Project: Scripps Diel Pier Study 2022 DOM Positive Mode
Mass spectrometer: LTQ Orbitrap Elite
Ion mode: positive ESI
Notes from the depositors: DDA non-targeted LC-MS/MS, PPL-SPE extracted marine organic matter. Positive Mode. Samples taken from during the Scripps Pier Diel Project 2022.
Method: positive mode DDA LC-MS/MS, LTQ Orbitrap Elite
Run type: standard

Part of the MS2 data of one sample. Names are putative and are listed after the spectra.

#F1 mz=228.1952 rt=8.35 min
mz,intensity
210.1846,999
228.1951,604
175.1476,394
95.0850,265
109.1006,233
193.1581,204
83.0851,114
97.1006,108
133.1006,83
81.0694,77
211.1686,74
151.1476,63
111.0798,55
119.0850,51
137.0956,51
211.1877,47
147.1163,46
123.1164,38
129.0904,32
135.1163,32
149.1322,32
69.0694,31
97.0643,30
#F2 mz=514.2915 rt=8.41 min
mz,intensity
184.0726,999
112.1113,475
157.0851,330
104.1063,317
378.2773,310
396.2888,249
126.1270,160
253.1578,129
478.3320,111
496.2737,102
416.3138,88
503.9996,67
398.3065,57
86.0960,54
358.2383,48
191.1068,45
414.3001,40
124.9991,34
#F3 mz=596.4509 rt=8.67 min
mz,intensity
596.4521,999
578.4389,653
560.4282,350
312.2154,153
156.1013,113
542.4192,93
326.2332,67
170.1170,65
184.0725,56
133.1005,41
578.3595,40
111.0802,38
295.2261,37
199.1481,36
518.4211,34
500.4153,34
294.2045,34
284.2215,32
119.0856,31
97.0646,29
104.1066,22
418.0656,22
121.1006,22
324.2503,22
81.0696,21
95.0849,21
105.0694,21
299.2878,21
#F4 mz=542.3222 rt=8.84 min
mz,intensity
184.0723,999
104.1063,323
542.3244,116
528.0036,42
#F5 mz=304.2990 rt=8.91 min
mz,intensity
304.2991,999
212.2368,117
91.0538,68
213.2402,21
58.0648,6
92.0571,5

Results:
F1 (228.1952): Ion formula C13H26NO2+; adduct and structure open. Likely class: Fatty Acyls.
Peak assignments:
  81.0694 C6H9+
  83.0851 C6H11+
  95.0850 C7H11+
  97.1006 C7H13+
  109.1006 C8H13+
  111.0798 C7H11O+
  119.0850 C9H11+
  133.1006 C10H13+ (loss of C3H13NO2)
  147.1163 C11H15+ (loss of C2H11NO2)
  151.1476 C11H19+ (loss of C2H7NO2)
  175.1476 C13H19+ (loss of 2 H2O + NH3)
  193.1581 C13H21O+ (loss of H2O + NH3)
  210.1846 C13H24NO+ (loss of H2O)
  211.1686 C13H23O2+ (loss of NH3)
  228.1951 precursor
F2 (514.2915): Lipid: LPC 18:5 (C26H44NO7P, [M+H]+).
Peak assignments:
  86.0960 C5H12N+
  104.1063 C5H14NO+
  112.1113 C7H14N+
  126.1270 C8H16N+
  157.0851 C8H13O3+
  184.0726 C5H15NO4P+
  191.1068 C12H15O2+
  253.1578 C18H21O+
  416.3138 C26H42NO3+ (loss of H3PO4)
F3 (596.4509): Ion formula C34H62NO7+; adduct and structure open.
Peak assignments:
  97.0646 C6H9O+
  111.0802 C7H11O+
  119.0856 C9H11+
  133.1005 C10H13+
  156.1013 C8H14NO2+
  170.1170 C9H16NO2+
  199.1481 C15H19+
  284.2215 C16H30NO3+
  294.2045 C17H28NO3+
  295.2261 C18H31O3+
  312.2154 C17H30NO4+
  542.4192 C34H56NO4+ (loss of 3 H2O)
  560.4282 C34H58NO5+ (loss of 2 H2O)
  578.4389 C34H60NO6+ (loss of H2O)
  596.4521 precursor
F4 (542.3222): Lipid: LPC 20:5 (C28H48NO7P, [M+H]+).
Peak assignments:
  104.1063 C5H14NO+
  184.0723 C5H15NO4P+
  542.3244 precursor
F5 (304.2990): [M]+ of C21H38N: Benzododecinium, CCCCCCCCCCCC[N+](C)(C)Cc1ccccc1, or an isomer much like it. Likely class: Benzene and substituted derivatives.
Peak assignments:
  58.0648 C3H8N+
  91.0538 C7H7+
  212.2368 C14H30N+ (loss of C7H8)
  304.2991 precursor
Structure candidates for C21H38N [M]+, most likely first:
  Benzododecinium, CCCCCCCCCCCC[N+](C)(C)Cc1ccccc1: 97%
  none of these: 3%
